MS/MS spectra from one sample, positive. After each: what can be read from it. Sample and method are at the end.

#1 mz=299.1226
70.0656 = 457 C4H8N+
84.0809 = 1000 C5H10N+
130.0864 = 312 C6H12NO2+
136.0619 = 558
152.0569 = 347
166.0726 = 384
222.0761 = 430 C11H12NO4+
239.1025 = 304 C11H15N2O4+
255.1701 = 559
299.1241 = 638 precursor
The ion is C13H19N2O6+. Retention 0.4 min.

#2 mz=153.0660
97.0397 = 318 C4H5N2O+
110.0352 = 77
111.9686 = 116
116.9664 = 203
124.0759 = 84
125.0710 = 1000 C6H9N2O+
128.9868 = 77
129.9868 = 104
130.9820 = 882
153.0659 = 327 precursor
The ion is C7H9N2O2+. Retention 0.5 min.
Structure candidates for C7H10N2O3 [M+H-H2O]+, most likely first: 4-(2-oxo-1H-imidazol-3-yl)butanoic acid, O=C(O)CCCn1cc[nH]c1=O (0.41); not listed (0.59)

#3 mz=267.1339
70.0655 = 96 C4H8N+
84.0809 = 177 C5H10N+
87.0442 = 177 C4H7O2+
120.0445 = 292 C7H6NO+
120.0810 = 159 C8H10N+
123.0441 = 245 C7H7O2+
154.0974 = 115
165.0548 = 135 C9H9O3+
181.0972 = 233 C9H13N2O2+
267.1335 = 1000 precursor
C13H19N2O4+; most likely C13H18N2O4 as [M+H]+. No structure assigned. Retention 0.5 min.
Structure candidates for C13H18N2O4 [M+H]+, most likely first: 2-(4-aminobutanoylamino)-3-(4-hydroxyphenyl)propanoic acid, NCCCC(=O)NC(Cc1ccc(O)cc1)C(=O)O (0.35); CC(CC(N)=O)NC(Cc1ccc(O)cc1)C(=O)O (0.04); not listed (0.61)

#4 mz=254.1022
60.0449 = 275 C2H6NO+
70.0656 = 454 C4H8N+
84.0810 = 698 C5H10N+
120.0812 = 544 C8H10N+
140.0342 = 1000 C6H6NO3+
148.1123 = 545 C10H14N+
166.0865 = 333 C9H12NO2+
209.1284 = 337
213.9229 = 428
254.1016 = 654 precursor
C12H16NO5+; most likely C12H15NO5 as [M+H]+. No structure assigned. Retention 0.7 min.

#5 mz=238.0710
72.0811 = 113
84.0810 = 50
147.0679 = 71
148.0758 = 87 C9H10NO+
149.0599 = 71 C9H9O2+
172.9429 = 79
190.9537 = 59
192.0657 = 1000 C10H10NO3+
192.1022 = 65
220.1331 = 112
C11H12NO5+; most likely C11H11NO5 as [M+H]+. No structure assigned. Retention 0.8 min.
Structure candidates for C11H11NO5 [M+H]+, most likely first: N-(carboxycarbonyl)-phenylalanine, O=C(O)C(=O)NC(Cc1ccccc1)C(=O)O (0.33); not listed (0.67)

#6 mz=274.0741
84.0810 = 112 C5H10N+
86.0967 = 183 C5H12N+
108.0116 = 110 C2H6NO2S+
115.0867 = 150
121.0648 = 1000 C8H9O+
126.0221 = 958 C2H8NO3S+
132.1022 = 110
149.0600 = 924 C9H9O2+
232.9285 = 282
250.9382 = 186
C11H16NO5S+; most likely C11H15NO5S as [M+H]+. No structure assigned. Class: Fatty Acyls. Retention 0.8 min.
Structure candidates for C11H15NO5S [M+H]+, most likely first: O=C(CCc1cccc(O)c1)NCCS(=O)(=O)O (in silico) (0.19); not listed (0.81)

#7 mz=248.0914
70.0655 = 71 C4H8N+
84.0808 = 80 C5H10N+
84.9600 = 152
123.0441 = 197 C7H7O2+
147.0442 = 79 C9H7O2+
155.1180 = 66
165.0546 = 191 C9H9O3+
202.0863 = 1000 C12H12NO2+
210.9215 = 77
224.9265 = 69
C13H14NO4+; most likely C13H13NO4 as [M+H]+. No structure assigned. Retention 1.1 min.
Structure candidates for C13H13NO4 [M+H]+, most likely first: 2-(but-2-ynoylamino)-3-(4-hydroxyphenyl)propanoic acid, CC#CC(=O)NC(Cc1ccc(O)cc1)C(=O)O (0.38); not listed (0.62)

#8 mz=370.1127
70.0653 = 55 C4H8N+
84.0810 = 98 C5H10N+
85.0285 = 196 C4H5O2+
86.0963 = 62 C5H12N+
97.0285 = 83 C5H5O2+
110.0713 = 162
162.0552 = 1000 C9H8NO2+
190.0500 = 386 C10H8NO3+
204.0657 = 67 C11H10NO3+
208.0608 = 454 C10H10NO4+
C16H20NO9+; most likely C16H19NO9 as [M+H]+. No structure assigned. Retention 1.2 min.
Structure candidates for C16H19NO9 [M+H]+, most likely first: 7-hydroxy-2-oxindole-3-acetic acid beta-glucoside, O=C(O)CC1C(=O)Nc2c(OC3OC(CO)C(O)C(O)C3O)cccc21 (0.22); not listed (0.78)

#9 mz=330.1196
86.0965 = 45
105.0575 = 76
132.0445 = 1000 C8H6NO+
133.0484 = 45
137.0473 = 54
216.1132 = 45 C12H14N3O+
244.1081 = 344 C13H14N3O2+
330.1196 = 516 precursor
Precursor ion composition C15H16N5O4+; no structure assigned. Retention 2.1 min.

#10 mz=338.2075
70.0654 = 175 C4H8N+
84.0809 = 175 C5H10N+
86.0964 = 135 C5H12N+
95.0605 = 123 C5H7N2+
120.0808 = 143 C8H10N+
247.1810 = 138 C15H23N2O+
265.1913 = 176 C15H25N2O2+
292.2015 = 584 C16H26N3O2+
322.1396 = 94
338.2076 = 1000 precursor
Tentative composition C17H28N3O4+. Retention 2.2 min.

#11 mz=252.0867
84.0809 = 181 C5H10N+
86.0966 = 69
104.0343 = 777 C3H6NO3+
106.0651 = 208 C7H8N+
107.0493 = 1000 C7H7O+
131.0493 = 267 C9H7O+
176.1070 = 119
192.0657 = 434 C10H10NO3+
192.1374 = 61
234.1490 = 659
C12H14NO5+; most likely C12H13NO5 as [M+H]+. No structure assigned. Retention 2.2 min.
Structure candidates for C12H13NO5 [M+H]+, most likely first: O=C(O)CC(=O)NC(CC(=O)O)c1ccccc1 (in silico) (0.17); not listed (0.83)

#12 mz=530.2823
70.0655 = 1000 C4H8N+
72.0811 = 168 C4H10N+
84.0808 = 161 C5H10N+
86.0965 = 347 C5H12N+
110.0713 = 99 C5H8N3+
116.0708 = 109 C5H10NO2+
169.1338 = 446 C9H17N2O+
197.1281 = 275 C10H17N2O2+
314.2061 = 170
502.5335 = 85
C23H40N5O9+; most likely C23H39N5O9 as [M+H]+. No structure assigned. Class: Polypeptides. Retention 2.3 min.

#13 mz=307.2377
70.0654 = 113 C4H8N+
72.0810 = 57 C4H10N+
84.0809 = 1000 C5H10N+
86.0965 = 229 C5H12N+
110.0714 = 46
130.0863 = 256 C6H12NO2+
178.1593 = 888 C12H20N+
182.1172 = 49 C10H16NO2+
262.2157 = 62 C17H28NO+
307.2370 = 787 precursor
The ion is C18H31N2O2+. Class: Carboxylic acids and derivatives. Retention 2.5 min.

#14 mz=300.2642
70.0655 = 175 C4H8N+
72.0811 = 162 C4H10N+
84.0810 = 386 C5H10N+
86.0967 = 303 C5H12N+
114.0665 = 75 C4H8N3O+
128.1071 = 752 C7H14NO+
142.1227 = 730 C8H16NO+
237.0048 = 154
255.0157 = 85
300.2642 = 1000 precursor
The ion is C16H34N3O2+. Retention 2.6 min.

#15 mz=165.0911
91.0543 = 272 C7H7+
119.0856 = 1000 C9H11+
120.0890 = 51
137.0962 = 275 C9H13O+
147.0806 = 47 C10H11O+
165.0909 = 46 precursor
The ion is C10H13O2+. Retention 2.7 min.

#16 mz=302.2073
84.0810 = 68 C5H10N+
86.0966 = 772 C5H12N+
132.1020 = 158 C6H14NO2+
137.0235 = 51
143.1180 = 1000 C7H15N2O+
171.1129 = 236
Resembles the [M+H]+ spectrum of ValylIsoleucine (CCC(C)C(NC(=O)C(N)C(C)C)C(=O)O, m/z 231.1703); the precursor differs by +C3H5NO. (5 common, 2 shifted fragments) Likely C14H27N3O4, observed as [M+H]+. The formula is firmer than the structure. Retention 2.8 min.

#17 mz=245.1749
72.0811 = 164
81.0701 = 139 C6H9+
93.0700 = 131 C7H9+
107.0856 = 336 C8H11+
121.1012 = 519 C9H13+
135.1168 = 147 C10H15+
163.1482 = 1000 C12H19+
191.1430 = 187 C13H19O+
209.1538 = 661 C13H21O2+
227.1636 = 120 C13H23O3+
C13H25O4+; most likely C13H24O4 as [M+H]+. No structure assigned. Retention 2.9 min.

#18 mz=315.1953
84.0810 = 246
86.0965 = 207
149.0598 = 445 C9H9O2+
211.1485 = 185 C16H19+
241.1957 = 221 C18H25+
251.1790 = 353 C19H23+
255.0651 = 213
269.1902 = 1000 C19H25O+
297.1843 = 234 C20H25O2+
315.1954 = 217 precursor
Formula only (level 4): ion C20H27O3+; adduct uncertain. Retention 3.2 min.

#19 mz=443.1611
57.0704 = 103 C4H9+
72.0812 = 97 C4H10N+
86.0966 = 115 C5H12N+
142.0865 = 104 C7H12NO2+
159.0587 = 245 C6H11N2OS+
184.0967 = 120 C9H14NO3+
243.1154 = 113
261.1266 = 539 C11H21N2O3S+
345.1845 = 1000 C16H29N2O4S+
359.1046 = 104 C11H24N2O7PS+
C16H32N2O8PS+; most likely C16H31N2O8PS as [M+H]+. No structure assigned. Class: Carboxylic acids and derivatives. Retention 3.2 min.

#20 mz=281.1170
84.0809 = 105
107.0493 = 918 C7H7O+
113.0598 = 190 C6H9O2+
133.0651 = 318 C9H9O+
144.0813 = 105
145.0651 = 92 C10H9O+
161.0602 = 288 C10H9O2+
187.0752 = 400 C12H11O2+
263.1065 = 281 C18H15O2+
281.1163 = 1000 precursor
Precursor ion composition C18H17O3+; no structure assigned. Retention 3.2 min.

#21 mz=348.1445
84.0808 = 113
107.0492 = 965 C7H7O+
189.0545 = 149 C11H9O3+
225.0913 = 1000 C15H13O2+
267.1013 = 400 C17H15O3+
268.1808 = 88
285.1119 = 998 C17H17O4+
286.1915 = 89
295.0963 = 108 C18H15O4+
304.2007 = 193
C18H22NO6+; most likely C18H18O6 as [M+NH4]+. No structure assigned. Retention 3.3 min.

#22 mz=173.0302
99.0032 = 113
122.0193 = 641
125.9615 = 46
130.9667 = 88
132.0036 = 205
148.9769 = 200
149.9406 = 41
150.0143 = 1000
Unassigned. Retention 3.3 min.

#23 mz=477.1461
70.0655 = 186 C4H8N+
72.0808 = 176 C4H10N+
84.0809 = 185 C5H10N+
86.0966 = 312 C5H12N+
88.0216 = 92 C3H6NS+
91.0543 = 230 C7H7+
142.0867 = 93 C7H12NO2+
159.0588 = 272 C6H11N2OS+
261.1264 = 181
379.1693 = 1000 C19H27N2O4S+
C19H30N2O8PS+; most likely C19H29N2O8PS as [M+H]+. No structure assigned. Class: Carboxylic acids and derivatives. Retention 3.4 min.
Structure candidates for C19H29N2O8PS [M+H]+, most likely first: CC(C)(COP(=O)(O)O)C(O)C(=O)NCCC(=O)NCCSC(=O)Cc1ccccc1 (in silico) (0.22); not listed (0.78)

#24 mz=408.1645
70.0653 = 92
81.0699 = 93 C6H9+
84.0808 = 116
100.0756 = 117
211.1487 = 63 C16H19+
281.0804 = 96 C17H13O4+
313.1064 = 528 C18H17O5+
353.2469 = 134
355.1183 = 1000 C20H19O6+
373.1291 = 128 C20H21O7+
The ion is C20H26NO8+. Retention 3.6 min.
Structure candidates for C20H22O8 [M+NH4]+, most likely first: COc1cc(CCC(=O)O)cc(-c2cc(CCC(=O)O)cc(OC)c2O)c1O (0.43); COc1ccc(-c2c(C(=O)O)cc(OC)c(OC)c2OC)c(CCC(=O)O)c1 (0.05); not listed (0.52)

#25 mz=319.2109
81.0702 = 1000 C6H9+
95.0857 = 906 C7H11+
109.1013 = 681 C8H13+
148.0758 = 785
166.0866 = 852
194.0812 = 439
201.1641 = 767 C15H21+
237.1851 = 602 C15H25O2+
247.1694 = 853 C16H23O2+
265.1798 = 588 C16H25O3+
C16H31O6+; most likely C16H30O6 as [M+H]+. No structure assigned. Class: Fatty Acyls. Retention 3.7 min.
Structure candidates for C16H30O6 [M+H]+, most likely first: 7,8-dihydroxyhexadecanedioic acid, O=C(O)CCCCCCCC(O)C(O)CCCCCC(=O)O (0.23); not listed (0.77)

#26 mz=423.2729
74.0715 = 334
95.0857 = 402 C7H11+
305.2250 = 531
323.2367 = 736 C23H31O+
333.2206 = 315 C24H29O+
341.2477 = 334 C23H33O2+
351.2325 = 996 C24H31O2+
369.2425 = 1000 C24H33O3+
387.2551 = 357
405.2637 = 350 C24H37O5+
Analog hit: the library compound | CCC(CO)OC(=O)CCC(C)C1CCC2C3C(=O)CC4CC(O)CCC4(C)C3CC(=O)C12C | [M+H]+ | delta -54.0470 | -C4H6. (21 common, 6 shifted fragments) Likely C24H38O6, observed as [M+H]+. The link is tentative. Retention 3.8 min.

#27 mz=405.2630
95.0855 = 353 C7H11+
145.1011 = 322 C11H13+
171.1164 = 291 C13H15+
197.1328 = 328 C15H17+
261.1487 = 412 C16H21O3+
287.1643 = 430 C18H23O3+
323.2366 = 227 C23H31O+
351.2331 = 275 C24H31O2+
369.2426 = 1000 C24H33O3+
387.2545 = 618 C24H35O4+
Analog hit: Digitoxigenin | CC12CCC(O)CC1CCC1C2CCC2(C)C(C3=CC(=O)OC3)CCC12O | [M+H]+ | delta +30.0106 | +CH2O. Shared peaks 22, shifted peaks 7. Formula C24H36O5, [M+H]+. The formula is firmer than the structure. Retention 3.9 min.

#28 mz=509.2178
81.0701 = 63 C6H9+
93.0702 = 75 C7H9+
109.1010 = 63 C8H13+
121.1016 = 64 C9H13+
157.1014 = 60 C12H13+
184.0733 = 69
411.2508 = 1000 C24H36NaO4+
412.2591 = 66
423.9478 = 68
429.2610 = 468 C24H38NaO5+
C24H38NaO8S+; most likely C24H38O8S as [M+Na]+. No structure assigned. Class: Steroids and steroid derivatives. Retention 4.2 min.
Structure candidates for C24H38O8S [M+Na]+, most likely first: CC(CCC(=O)O)C1CCC2C3C(OS(=O)(=O)O)CC4CC(=O)CCC4(C)C3CC(O)C12C (0.07); CC(CCC(=O)O)C1CCC2C3C(O)CC4CC(OS(=O)(=O)O)CCC4(C)C3CC(=O)C12C (in silico) (0.04); not listed (0.89)

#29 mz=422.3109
67.0547 = 620 C5H7+
74.0716 = 620
81.0701 = 757 C6H9+
123.1168 = 484 C9H15+
125.0964 = 587 C8H13O+
159.1170 = 629 C12H15+
173.1174 = 576 C9H17O3+
189.1122 = 794 C9H17O4+
195.1376 = 714 C12H19O2+
277.2164 = 1000 C18H29O2+
The ion is C21H44NO7+. Class: Fatty Acyls. Retention 4.3 min.

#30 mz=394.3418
72.0813 = 51 C4H10N+
95.0861 = 67 C7H11+
100.0758 = 915 C5H10NO+
107.0860 = 60 C8H11+
119.0860 = 54 C9H11+
133.1018 = 50 C10H13+
159.1185 = 54
278.2489 = 138 C18H32NO+
357.2710 = 49
394.3444 = 1000 precursor
C23H44N3O2+; most likely C23H43N3O2 as [M+H]+. No structure assigned. Retention 4.9 min.
Structure candidates for C23H43N3O2 [M+H]+, most likely first: CCCCCC=CCC=CCCCC(=O)NCCCCNCCCNC(C)=O (in silico) (0.15); not listed (0.85)

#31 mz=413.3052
95.0855 = 445 C7H11+
97.1010 = 316 C7H13+
145.1013 = 439 C11H13+
157.1016 = 698 C12H13+
159.1174 = 362 C12H15+
197.1318 = 300 C15H17+
211.1492 = 485 C16H19+
271.2282 = 426
395.2939 = 1000 C27H39O2+
413.3049 = 340 precursor
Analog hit: 3-hydroxy-5-cholestenoic acid | CC(CCCC(C)C1CCC2C3CC=C4CC(O)CCC4(C)C3CCC12C)C(=O)O | [M+H]+ | delta -4.0313 | -H4. (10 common, 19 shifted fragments) Likely C27H40O3, observed as [M+H]+. The link is tentative. Retention 5.2 min.

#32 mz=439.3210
95.0856 = 510 C7H11+
107.0856 = 278 C8H11+
109.1013 = 342 C8H13+
121.1012 = 648 C9H13+
133.1013 = 379 C10H13+
135.1169 = 291 C10H15+
149.1326 = 298 C11H17+
177.1639 = 1000 C13H21+
189.1638 = 279 C14H21+
439.3182 = 369 precursor
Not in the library, but it fragments like Betulonic acid (C=C(C)C1CCC2(C(=O)O)CCC3(C)C(CCC4C5(C)CCC(=O)C(C)(C)C5CCC43C)C12) offset by -16.0313 = -CH4. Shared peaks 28, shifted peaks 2. Ion C29H43O3+, neutral C29H42O3. The link is tentative. Retention 5.6 min.

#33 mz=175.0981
84.9598 = 45
92.9498 = 97
107.9670 = 41
132.0369 = 43
133.0761 = 40 C8H9N2+
134.0715 = 188 C7H8N3+
147.0917 = 50
148.0871 = 100 C8H10N3+
151.9392 = 45
175.0982 = 1000 precursor
The ion is C9H11N4+. Retention 6.5 min.
